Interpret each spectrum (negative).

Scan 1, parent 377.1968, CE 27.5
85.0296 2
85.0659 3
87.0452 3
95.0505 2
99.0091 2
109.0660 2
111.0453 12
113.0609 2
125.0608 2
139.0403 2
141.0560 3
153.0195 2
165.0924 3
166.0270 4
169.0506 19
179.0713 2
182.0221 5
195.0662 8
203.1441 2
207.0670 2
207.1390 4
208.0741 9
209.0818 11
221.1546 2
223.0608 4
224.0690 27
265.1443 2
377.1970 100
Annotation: Composition C21H29O6-; not identified further. (p = 1.00).
Assigned peaks: 377.1970 = precursor; 265.1443 = C15H21O4-; 224.0690 = C11H12O5-•; 223.0608 = C11H11O5-; 221.1546 = C14H21O2-; 209.0818 = C11H13O4-; 208.0741 = C11H12O4-•; 207.1390 = C13H19O2-; 207.0670 = C11H11O4-; 203.1441 = C14H19O-; 195.0662 = C10H11O4-; 182.0221 = C8H6O5-•; 179.0713 = C10H11O3-; 169.0506 = C8H9O4-; 166.0270 = C8H6O4-•; 165.0924 = C10H13O2-; 153.0195 = C7H5O4-; 141.0560 = C7H9O3-; 139.0403 = C7H7O3-; 125.0608 = C7H9O2-; 113.0609 = C6H9O2-; 111.0453 = C6H7O2-; 109.0660 = C7H9O-; 99.0091 = C4H3O3-; 95.0505 = C6H7O-; 87.0452 = C4H7O2-; 85.0659 = C5H9O-; 85.0296 = C4H5O2-

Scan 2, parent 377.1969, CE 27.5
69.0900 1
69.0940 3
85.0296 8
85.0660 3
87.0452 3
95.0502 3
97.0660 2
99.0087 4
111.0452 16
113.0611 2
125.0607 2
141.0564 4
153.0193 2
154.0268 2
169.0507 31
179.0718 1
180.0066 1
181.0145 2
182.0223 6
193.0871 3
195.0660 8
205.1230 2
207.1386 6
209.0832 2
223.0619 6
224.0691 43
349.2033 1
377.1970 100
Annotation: Composition C21H29O6-; not identified further. (p = 1.00).
Assigned peaks: 377.1970 = precursor; 224.0691 = C11H12O5-•; 223.0619 = C11H11O5-; 207.1386 = C13H19O2-; 195.0660 = C10H11O4-; 193.0871 = C11H13O3-; 182.0223 = C8H6O5-•; 169.0507 = C8H9O4-; 153.0193 = C7H5O4-; 141.0564 = C7H9O3-; 125.0607 = C7H9O2-; 111.0452 = C6H7O2-; 99.0087 = C4H3O3-; 97.0660 = C6H9O-; 95.0502 = C6H7O-; 87.0452 = C4H7O2-; 85.0660 = C5H9O-; 85.0296 = C4H5O2-

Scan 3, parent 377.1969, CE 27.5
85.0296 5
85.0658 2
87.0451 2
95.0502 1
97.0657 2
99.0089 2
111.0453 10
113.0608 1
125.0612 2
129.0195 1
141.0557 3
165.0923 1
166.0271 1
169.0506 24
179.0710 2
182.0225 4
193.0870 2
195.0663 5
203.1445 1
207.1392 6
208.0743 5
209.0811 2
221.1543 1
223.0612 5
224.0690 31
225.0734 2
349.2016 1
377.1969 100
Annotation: Composition C21H29O6-; not identified further. (p = 1.00).
Assigned peaks: 377.1969 = precursor; 349.2016 = C20H29O5- (loss of CO); 224.0690 = C11H12O5-•; 223.0612 = C11H11O5-; 208.0743 = C11H12O4-•; 207.1392 = C13H19O2-; 203.1445 = C14H19O-; 195.0663 = C10H11O4-; 193.0870 = C11H13O3-; 182.0225 = C8H6O5-•; 179.0710 = C10H11O3-; 169.0506 = C8H9O4-; 141.0557 = C7H9O3-; 125.0612 = C7H9O2-; 113.0608 = C6H9O2-; 111.0453 = C6H7O2-; 99.0089 = C4H3O3-; 97.0657 = C6H9O-; 95.0502 = C6H7O-; 87.0451 = C4H7O2-; 85.0658 = C5H9O-; 85.0296 = C4H5O2-

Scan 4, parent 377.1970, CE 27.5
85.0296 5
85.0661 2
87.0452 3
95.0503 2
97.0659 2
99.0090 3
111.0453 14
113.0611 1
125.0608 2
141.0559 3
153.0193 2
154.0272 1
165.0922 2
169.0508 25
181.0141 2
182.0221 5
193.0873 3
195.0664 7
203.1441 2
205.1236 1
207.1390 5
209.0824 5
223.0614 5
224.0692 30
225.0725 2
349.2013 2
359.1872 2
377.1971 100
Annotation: Composition C21H29O6-; not identified further. (p = 1.00).
Assigned peaks: 377.1971 = precursor; 359.1872 = C21H27O5- (loss of H2O); 349.2013 = C20H29O5- (loss of CO); 224.0692 = C11H12O5-•; 223.0614 = C11H11O5-; 209.0824 = C11H13O4-; 207.1390 = C13H19O2-; 205.1236 = C13H17O2-; 203.1441 = C14H19O-; 195.0664 = C10H11O4-; 193.0873 = C11H13O3-; 182.0221 = C8H6O5-•; 181.0141 = C8H5O5-; 169.0508 = C8H9O4-; 165.0922 = C10H13O2-; 153.0193 = C7H5O4-; 141.0559 = C7H9O3-; 125.0608 = C7H9O2-; 113.0611 = C6H9O2-; 111.0453 = C6H7O2-; 99.0090 = C4H3O3-; 97.0659 = C6H9O-; 95.0503 = C6H7O-; 87.0452 = C4H7O2-; 85.0661 = C5H9O-; 85.0296 = C4H5O2-

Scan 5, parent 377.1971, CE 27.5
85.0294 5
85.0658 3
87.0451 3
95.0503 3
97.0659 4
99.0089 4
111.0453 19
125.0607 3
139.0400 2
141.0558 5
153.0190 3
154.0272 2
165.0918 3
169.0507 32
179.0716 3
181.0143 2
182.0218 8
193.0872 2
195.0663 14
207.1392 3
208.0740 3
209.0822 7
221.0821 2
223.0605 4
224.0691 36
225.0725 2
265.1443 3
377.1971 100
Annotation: Composition C21H29O6-; not identified further. (p = 1.00).
Assigned peaks: 377.1971 = precursor; 265.1443 = C15H21O4-; 224.0691 = C11H12O5-•; 223.0605 = C11H11O5-; 221.0821 = C12H13O4-; 209.0822 = C11H13O4-; 207.1392 = C13H19O2-; 195.0663 = C10H11O4-; 193.0872 = C11H13O3-; 182.0218 = C8H6O5-•; 181.0143 = C8H5O5-; 179.0716 = C10H11O3-; 169.0507 = C8H9O4-; 165.0918 = C10H13O2-; 153.0190 = C7H5O4-; 141.0558 = C7H9O3-; 139.0400 = C7H7O3-; 125.0607 = C7H9O2-; 111.0453 = C6H7O2-; 99.0089 = C4H3O3-; 97.0659 = C6H9O-; 95.0503 = C6H7O-; 87.0451 = C4H7O2-; 85.0658 = C5H9O-; 85.0294 = C4H5O2-

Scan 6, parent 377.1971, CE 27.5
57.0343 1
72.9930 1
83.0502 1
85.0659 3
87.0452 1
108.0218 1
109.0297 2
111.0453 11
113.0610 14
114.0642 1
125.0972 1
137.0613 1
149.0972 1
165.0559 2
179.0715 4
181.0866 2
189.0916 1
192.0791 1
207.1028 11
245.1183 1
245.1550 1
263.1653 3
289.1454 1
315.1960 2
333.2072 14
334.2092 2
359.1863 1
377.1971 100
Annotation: Composition C21H29O6-; not identified further. (p = 1.00).
Assigned peaks: 377.1971 = precursor; 359.1863 = C21H27O5- (loss of H2O); 333.2072 = C20H29O4- (loss of CO2); 315.1960 = C20H27O3- (loss of CH2O3); 289.1454 = C17H21O4- (loss of C4H8O2); 263.1653 = C16H23O3-; 245.1550 = C16H21O2-; 245.1183 = C15H17O3-; 207.1028 = C12H15O3-; 189.0916 = C12H13O2-; 181.0866 = C10H13O3-; 179.0715 = C10H11O3-; 165.0559 = C9H9O3-; 149.0972 = C10H13O-; 137.0613 = C8H9O2-; 125.0972 = C8H13O-; 113.0610 = C6H9O2-; 111.0453 = C6H7O2-; 109.0297 = C6H5O2-; 87.0452 = C4H7O2-; 85.0659 = C5H9O-; 72.9930 = C2HO3-; 57.0343 = C3H5O-

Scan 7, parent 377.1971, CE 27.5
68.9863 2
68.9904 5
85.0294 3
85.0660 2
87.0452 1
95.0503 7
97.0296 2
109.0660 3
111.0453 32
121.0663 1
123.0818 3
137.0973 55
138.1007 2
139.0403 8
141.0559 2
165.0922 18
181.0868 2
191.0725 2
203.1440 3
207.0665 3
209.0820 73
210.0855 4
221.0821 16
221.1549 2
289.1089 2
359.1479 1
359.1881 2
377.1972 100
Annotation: Composition C21H29O6-; not identified further. (p = 1.00).
Assigned peaks: 377.1972 = precursor; 221.0821 = C12H13O4-; 209.0820 = C11H13O4-; 207.0665 = C11H11O4-; 165.0922 = C10H13O2-; 139.0403 = C7H7O3-; 137.0973 = C9H13O-; 123.0818 = C8H11O-; 111.0453 = C6H7O2-; 109.0660 = C7H9O-; 95.0503 = C6H7O-

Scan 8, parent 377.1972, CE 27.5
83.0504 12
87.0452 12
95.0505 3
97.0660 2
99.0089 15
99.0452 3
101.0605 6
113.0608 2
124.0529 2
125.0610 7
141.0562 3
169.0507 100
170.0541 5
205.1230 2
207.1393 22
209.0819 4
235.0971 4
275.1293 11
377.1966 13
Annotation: Tentative composition C21H29O6-. (p = 0.84).
Assigned peaks: 377.1966 = precursor; 275.1293 = C16H19O4-; 207.1393 = C13H19O2-; 169.0507 = C8H9O4-; 125.0610 = C7H9O2-; 101.0605 = C5H9O2-; 99.0089 = C4H3O3-; 87.0452 = C4H7O2-; 83.0504 = C5H7O-

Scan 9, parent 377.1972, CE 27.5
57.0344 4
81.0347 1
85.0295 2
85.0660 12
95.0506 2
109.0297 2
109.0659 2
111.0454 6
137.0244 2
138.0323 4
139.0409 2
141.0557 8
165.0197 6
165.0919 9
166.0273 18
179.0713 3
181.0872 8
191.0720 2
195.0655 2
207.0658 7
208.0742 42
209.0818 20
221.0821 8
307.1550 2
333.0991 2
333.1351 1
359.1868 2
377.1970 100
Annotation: Composition C21H29O6-; not identified further. (p = 1.00).
Assigned peaks: 377.1970 = precursor; 359.1868 = C21H27O5- (loss of H2O); 307.1550 = C17H23O5- (loss of C4H6O); 221.0821 = C12H13O4-; 209.0818 = C11H13O4-; 208.0742 = C11H12O4-•; 207.0658 = C11H11O4-; 181.0872 = C10H13O3-; 179.0713 = C10H11O3-; 166.0273 = C8H6O4-•; 165.0919 = C10H13O2-; 165.0197 = C8H5O4-; 141.0557 = C7H9O3-; 139.0409 = C7H7O3-; 137.0244 = C7H5O3-; 111.0454 = C6H7O2-; 109.0659 = C7H9O-; 85.0660 = C5H9O-; 85.0295 = C4H5O2-; 57.0344 = C3H5O-

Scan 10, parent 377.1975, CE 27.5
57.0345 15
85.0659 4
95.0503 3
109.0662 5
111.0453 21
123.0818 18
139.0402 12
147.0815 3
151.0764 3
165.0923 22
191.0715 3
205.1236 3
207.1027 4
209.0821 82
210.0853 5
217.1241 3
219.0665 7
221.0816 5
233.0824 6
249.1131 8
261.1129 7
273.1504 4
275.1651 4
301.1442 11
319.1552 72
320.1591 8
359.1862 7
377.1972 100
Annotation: Composition C21H29O6-; not identified further. (p = 1.00).
Assigned peaks: 377.1972 = precursor; 359.1862 = C21H27O5- (loss of H2O); 319.1552 = C18H23O5- (loss of C3H6O); 301.1442 = C18H21O4- (loss of C3H8O2); 275.1651 = C17H23O3-; 273.1504 = C17H21O3-; 261.1129 = C15H17O4-; 249.1131 = C14H17O4-; 233.0824 = C13H13O4-; 221.0816 = C12H13O4-; 219.0665 = C12H11O4-; 217.1241 = C14H17O2-; 209.0821 = C11H13O4-; 207.1027 = C12H15O3-; 191.0715 = C11H11O3-; 165.0923 = C10H13O2-; 139.0402 = C7H7O3-; 123.0818 = C8H11O-; 111.0453 = C6H7O2-; 109.0662 = C7H9O-; 85.0659 = C5H9O-; 57.0345 = C3H5O-

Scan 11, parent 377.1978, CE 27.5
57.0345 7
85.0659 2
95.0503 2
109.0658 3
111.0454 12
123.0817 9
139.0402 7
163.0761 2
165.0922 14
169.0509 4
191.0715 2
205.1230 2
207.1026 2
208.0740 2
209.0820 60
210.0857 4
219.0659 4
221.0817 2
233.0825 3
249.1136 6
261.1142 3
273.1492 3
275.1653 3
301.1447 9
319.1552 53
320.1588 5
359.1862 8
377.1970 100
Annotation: Composition C21H29O6-; not identified further. (p = 1.00).
Assigned peaks: 377.1970 = precursor; 359.1862 = C21H27O5- (loss of H2O); 319.1552 = C18H23O5- (loss of C3H6O); 301.1447 = C18H21O4- (loss of C3H8O2); 275.1653 = C17H23O3-; 273.1492 = C17H21O3-; 261.1142 = C15H17O4-; 249.1136 = C14H17O4-; 233.0825 = C13H13O4-; 219.0659 = C12H11O4-; 209.0820 = C11H13O4-; 205.1230 = C13H17O2-; 169.0509 = C8H9O4-; 165.0922 = C10H13O2-; 139.0402 = C7H7O3-; 123.0817 = C8H11O-; 111.0454 = C6H7O2-; 109.0658 = C7H9O-; 57.0345 = C3H5O-

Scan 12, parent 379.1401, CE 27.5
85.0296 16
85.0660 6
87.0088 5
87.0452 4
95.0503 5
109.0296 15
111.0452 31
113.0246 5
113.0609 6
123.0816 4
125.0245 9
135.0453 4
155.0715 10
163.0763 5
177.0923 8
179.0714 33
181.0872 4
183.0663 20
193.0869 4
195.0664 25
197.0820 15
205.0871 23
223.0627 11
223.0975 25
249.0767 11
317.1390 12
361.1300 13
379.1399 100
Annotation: Composition C19H23O8-; not identified further. (p = 1.00).
Assigned peaks: 379.1399 = precursor; 361.1300 = C19H21O7- (loss of H2O); 317.1390 = C18H21O5- (loss of CH2O3); 249.0767 = C13H13O5-; 223.0975 = C12H15O4-; 205.0871 = C12H13O3-; 197.0820 = C10H13O4-; 195.0664 = C10H11O4-; 193.0869 = C11H13O3-; 183.0663 = C9H11O4-; 181.0872 = C10H13O3-; 179.0714 = C10H11O3-; 177.0923 = C11H13O2-; 163.0763 = C10H11O2-; 155.0715 = C8H11O3-; 135.0453 = C8H7O2-; 125.0245 = C6H5O3-; 123.0816 = C8H11O-; 113.0609 = C6H9O2-; 113.0246 = C5H5O3-; 111.0452 = C6H7O2-; 109.0296 = C6H5O2-; 95.0503 = C6H7O-; 87.0452 = C4H7O2-; 87.0088 = C3H3O3-; 85.0660 = C5H9O-; 85.0296 = C4H5O2-

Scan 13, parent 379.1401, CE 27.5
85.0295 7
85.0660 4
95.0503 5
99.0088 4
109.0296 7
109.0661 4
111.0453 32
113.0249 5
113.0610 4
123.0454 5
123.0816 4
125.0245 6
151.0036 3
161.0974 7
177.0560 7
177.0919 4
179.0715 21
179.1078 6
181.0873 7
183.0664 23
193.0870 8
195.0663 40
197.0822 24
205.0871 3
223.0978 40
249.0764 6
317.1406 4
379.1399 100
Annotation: Composition C19H23O8-; not identified further. (p = 1.00).
Assigned peaks: 379.1399 = precursor; 317.1406 = C18H21O5- (loss of CH2O3); 249.0764 = C13H13O5-; 223.0978 = C12H15O4-; 205.0871 = C12H13O3-; 197.0822 = C10H13O4-; 195.0663 = C10H11O4-; 193.0870 = C11H13O3-; 183.0664 = C9H11O4-; 181.0873 = C10H13O3-; 179.1078 = C11H15O2-; 179.0715 = C10H11O3-; 177.0919 = C11H13O2-; 177.0560 = C10H9O3-; 161.0974 = C11H13O-; 125.0245 = C6H5O3-; 123.0816 = C8H11O-; 123.0454 = C7H7O2-; 113.0610 = C6H9O2-; 113.0249 = C5H5O3-; 111.0453 = C6H7O2-; 109.0661 = C7H9O-; 109.0296 = C6H5O2-; 99.0088 = C4H3O3-; 95.0503 = C6H7O-; 85.0660 = C5H9O-; 85.0295 = C4H5O2-

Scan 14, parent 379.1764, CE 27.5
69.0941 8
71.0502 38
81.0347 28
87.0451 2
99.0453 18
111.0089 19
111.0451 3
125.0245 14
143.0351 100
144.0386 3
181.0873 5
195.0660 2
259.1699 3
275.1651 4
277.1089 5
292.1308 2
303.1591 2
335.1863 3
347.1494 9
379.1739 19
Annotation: C20H27O7-; most likely C20H28O7 as [M-H]-. No structure assigned. (p = 0.98).
Assigned peaks: 379.1739 = precursor; 347.1494 = C19H23O6- (loss of CH4O); 277.1089 = C15H17O5-; 181.0873 = C10H13O3-; 143.0351 = C6H7O4-; 125.0245 = C6H5O3-; 111.0089 = C5H3O3-; 99.0453 = C5H7O2-; 81.0347 = C5H5O-; 71.0502 = C4H7O-

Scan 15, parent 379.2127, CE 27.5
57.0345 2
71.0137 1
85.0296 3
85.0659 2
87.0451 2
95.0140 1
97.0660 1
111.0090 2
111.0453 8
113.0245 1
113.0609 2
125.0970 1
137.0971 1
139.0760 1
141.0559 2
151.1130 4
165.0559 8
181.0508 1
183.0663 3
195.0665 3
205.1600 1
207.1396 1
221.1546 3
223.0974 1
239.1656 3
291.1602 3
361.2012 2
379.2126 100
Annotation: C21H31O6-; most likely C21H32O6 as [M-H]-. No structure assigned. (p = 0.99).
Assigned peaks: 379.2126 = precursor; 361.2012 = C21H29O5- (loss of H2O); 291.1602 = C17H23O4- (loss of C4H8O2); 239.1656 = C14H23O3-; 223.0974 = C12H15O4-; 221.1546 = C14H21O2-; 207.1396 = C13H19O2-; 205.1600 = C14H21O-; 195.0665 = C10H11O4-; 183.0663 = C9H11O4-; 181.0508 = C9H9O4-; 165.0559 = C9H9O3-; 151.1130 = C10H15O-; 141.0559 = C7H9O3-; 139.0760 = C8H11O2-; 137.0971 = C9H13O-; 125.0970 = C8H13O-; 113.0609 = C6H9O2-; 113.0245 = C5H5O3-; 111.0453 = C6H7O2-; 111.0090 = C5H3O3-; 97.0660 = C6H9O-; 95.0140 = C5H3O2-; 87.0451 = C4H7O2-; 85.0659 = C5H9O-; 85.0296 = C4H5O2-; 71.0137 = C3H3O2-; 57.0345 = C3H5O-

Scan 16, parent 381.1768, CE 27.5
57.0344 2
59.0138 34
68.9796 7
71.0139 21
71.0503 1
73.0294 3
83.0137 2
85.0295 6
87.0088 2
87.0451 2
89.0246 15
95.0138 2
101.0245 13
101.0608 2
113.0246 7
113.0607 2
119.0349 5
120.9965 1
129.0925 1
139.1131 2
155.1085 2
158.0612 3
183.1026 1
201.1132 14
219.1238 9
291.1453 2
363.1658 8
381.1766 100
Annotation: C16H29O10-; most likely C16H30O10 as [M-H]-. No structure assigned. (p = 0.95).
Assigned peaks: 381.1766 = precursor; 363.1658 = C16H27O9- (loss of H2O); 291.1453 = C13H23O7- (loss of C3H6O3); 219.1238 = C10H19O5-; 201.1132 = C10H17O4-; 183.1026 = C10H15O3-; 155.1085 = C9H15O2-; 139.1131 = C9H15O-; 129.0925 = C7H13O2-; 119.0349 = C4H7O4-; 113.0607 = C6H9O2-; 113.0246 = C5H5O3-; 101.0608 = C5H9O2-; 101.0245 = C4H5O3-; 95.0138 = C5H3O2-; 89.0246 = C3H5O3-; 87.0451 = C4H7O2-; 87.0088 = C3H3O3-; 85.0295 = C4H5O2-; 83.0137 = C4H3O2-; 73.0294 = C3H5O2-; 71.0503 = C4H7O-; 71.0139 = C3H3O2-; 59.0138 = C2H3O2-; 57.0344 = C3H5O-

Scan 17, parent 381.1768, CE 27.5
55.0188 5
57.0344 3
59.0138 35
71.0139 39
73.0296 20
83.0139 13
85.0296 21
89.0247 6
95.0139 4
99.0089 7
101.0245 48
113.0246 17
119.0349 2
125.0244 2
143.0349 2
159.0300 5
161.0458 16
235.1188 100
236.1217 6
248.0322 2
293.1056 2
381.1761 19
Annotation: Composition C16H29O10-; not identified further. (p = 1.00).
Assigned peaks: 381.1761 = precursor; 235.1188 = C10H19O6-; 161.0458 = C6H9O5-; 159.0300 = C6H7O5-; 113.0246 = C5H5O3-; 101.0245 = C4H5O3-; 99.0089 = C4H3O3-; 89.0247 = C3H5O3-; 85.0296 = C4H5O2-; 83.0139 = C4H3O2-; 73.0296 = C3H5O2-; 71.0139 = C3H3O2-; 59.0138 = C2H3O2-; 55.0188 = C3H3O-

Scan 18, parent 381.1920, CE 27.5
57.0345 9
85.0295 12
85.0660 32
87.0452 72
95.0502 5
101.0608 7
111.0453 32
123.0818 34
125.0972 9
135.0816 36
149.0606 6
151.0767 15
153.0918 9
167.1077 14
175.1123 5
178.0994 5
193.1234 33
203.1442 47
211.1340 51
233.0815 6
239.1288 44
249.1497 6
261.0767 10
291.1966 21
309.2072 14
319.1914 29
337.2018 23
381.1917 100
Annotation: Composition C20H29O7-; not identified further. (p = 1.00).
Assigned peaks: 381.1917 = precursor; 337.2018 = C19H29O5- (loss of CO2); 319.1914 = C19H27O4- (loss of CH2O3); 309.2072 = C18H29O4- (loss of C2O3); 291.1966 = C18H27O3- (loss of C2H2O4); 249.1497 = C15H21O3-; 239.1288 = C13H19O4-; 233.0815 = C13H13O4-; 211.1340 = C12H19O3-; 203.1442 = C14H19O-; 193.1234 = C12H17O2-; 175.1123 = C12H15O-; 167.1077 = C10H15O2-; 153.0918 = C9H13O2-; 151.0767 = C9H11O2-; 149.0606 = C9H9O2-; 135.0816 = C9H11O-; 125.0972 = C8H13O-; 123.0818 = C8H11O-; 111.0453 = C6H7O2-; 101.0608 = C5H9O2-; 95.0502 = C6H7O-; 87.0452 = C4H7O2-; 85.0660 = C5H9O-; 85.0295 = C4H5O2-; 57.0345 = C3H5O-

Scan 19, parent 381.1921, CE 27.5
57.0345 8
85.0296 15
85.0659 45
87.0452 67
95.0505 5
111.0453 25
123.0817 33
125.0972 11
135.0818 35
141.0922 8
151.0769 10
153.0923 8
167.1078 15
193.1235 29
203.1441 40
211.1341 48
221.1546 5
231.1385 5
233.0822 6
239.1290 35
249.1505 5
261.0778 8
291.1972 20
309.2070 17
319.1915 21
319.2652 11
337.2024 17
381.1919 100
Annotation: Composition C20H29O7-; not identified further. (p = 1.00).
Assigned peaks: 381.1919 = precursor; 337.2024 = C19H29O5- (loss of CO2); 319.1915 = C19H27O4- (loss of CH2O3); 309.2070 = C18H29O4- (loss of C2O3); 291.1972 = C18H27O3- (loss of C2H2O4); 249.1505 = C15H21O3-; 239.1290 = C13H19O4-; 233.0822 = C13H13O4-; 231.1385 = C15H19O2-; 221.1546 = C14H21O2-; 211.1341 = C12H19O3-; 203.1441 = C14H19O-; 193.1235 = C12H17O2-; 167.1078 = C10H15O2-; 153.0923 = C9H13O2-; 151.0769 = C9H11O2-; 141.0922 = C8H13O2-; 135.0818 = C9H11O-; 125.0972 = C8H13O-; 123.0817 = C8H11O-; 111.0453 = C6H7O2-; 95.0505 = C6H7O-; 87.0452 = C4H7O2-; 85.0659 = C5H9O-; 85.0296 = C4H5O2-; 57.0345 = C3H5O-

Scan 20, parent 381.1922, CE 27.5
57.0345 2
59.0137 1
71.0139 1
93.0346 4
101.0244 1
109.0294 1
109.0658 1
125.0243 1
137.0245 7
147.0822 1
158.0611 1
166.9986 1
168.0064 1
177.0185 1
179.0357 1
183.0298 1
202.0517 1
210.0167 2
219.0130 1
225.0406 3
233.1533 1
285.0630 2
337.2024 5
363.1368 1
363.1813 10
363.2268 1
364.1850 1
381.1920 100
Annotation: Composition C20H29O7-; not identified further. (p = 0.96).
Assigned peaks: 381.1920 = precursor; 363.1813 = C20H27O6- (loss of H2O); 337.2024 = C19H29O5- (loss of CO2); 225.0406 = C10H9O6-; 210.0167 = C9H6O6-•; 183.0298 = C8H7O5-; 179.0357 = C9H7O4-; 147.0822 = C10H11O-; 137.0245 = C7H5O3-; 125.0243 = C6H5O3-; 109.0658 = C7H9O-; 109.0294 = C6H5O2-; 101.0244 = C4H5O3-; 93.0346 = C6H5O-; 71.0139 = C3H3O2-; 59.0137 = C2H3O2-; 57.0345 = C3H5O-

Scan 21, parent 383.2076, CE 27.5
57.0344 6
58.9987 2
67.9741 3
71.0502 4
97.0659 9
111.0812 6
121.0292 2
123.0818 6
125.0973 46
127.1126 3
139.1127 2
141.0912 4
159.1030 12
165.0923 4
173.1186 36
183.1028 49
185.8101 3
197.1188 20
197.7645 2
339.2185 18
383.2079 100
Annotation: Composition C20H31O7-; not identified further. (p = 0.96).
Assigned peaks: 383.2079 = precursor; 339.2185 = C19H31O5- (loss of CO2); 197.1188 = C11H17O3-; 183.1028 = C10H15O3-; 173.1186 = C9H17O3-; 165.0923 = C10H13O2-; 159.1030 = C8H15O3-; 139.1127 = C9H15O-; 127.1126 = C8H15O-; 125.0973 = C8H13O-; 123.0818 = C8H11O-; 121.0292 = C7H5O2-; 111.0812 = C7H11O-; 97.0659 = C6H9O-; 71.0502 = C4H7O-; 57.0344 = C3H5O-

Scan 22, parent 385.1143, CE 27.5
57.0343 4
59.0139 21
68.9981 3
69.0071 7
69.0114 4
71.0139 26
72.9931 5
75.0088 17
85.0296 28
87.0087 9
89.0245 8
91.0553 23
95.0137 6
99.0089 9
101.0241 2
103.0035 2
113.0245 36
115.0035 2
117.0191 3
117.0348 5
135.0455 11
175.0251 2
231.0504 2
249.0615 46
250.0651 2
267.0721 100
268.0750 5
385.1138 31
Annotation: C17H21O10-; most likely C17H22O10 as [M-H]-. No structure assigned. Class: Organooxygen compounds. (p = 1.00).
Assigned peaks: 385.1138 = precursor; 267.0721 = C9H15O9-; 249.0615 = C9H13O8-; 135.0455 = C8H7O2-; 117.0348 = C8H5O-; 113.0245 = C5H5O3-; 99.0089 = C4H3O3-; 95.0137 = C5H3O2-; 91.0553 = C7H7-; 89.0245 = C3H5O3-; 87.0087 = C3H3O3-; 85.0296 = C4H5O2-; 75.0088 = C2H3O3-; 72.9931 = C2HO3-; 71.0139 = C3H3O2-; 59.0139 = C2H3O2-
Structure candidates for C17H22O10 [M-H]-, most likely first: 0.12 O=C(Cc1ccccc1)OCC(O)COC1OC(C(=O)O)C(O)C(O)C1O (in silico); 0.03 O=C(Cc1ccccc1)OCC(CO)OC1OC(C(=O)O)C(O)C(O)C1O (in silico); 0.85 other

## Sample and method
Source given for the study: Callistemon rigidus
Acquired on: Q Exactive
Title: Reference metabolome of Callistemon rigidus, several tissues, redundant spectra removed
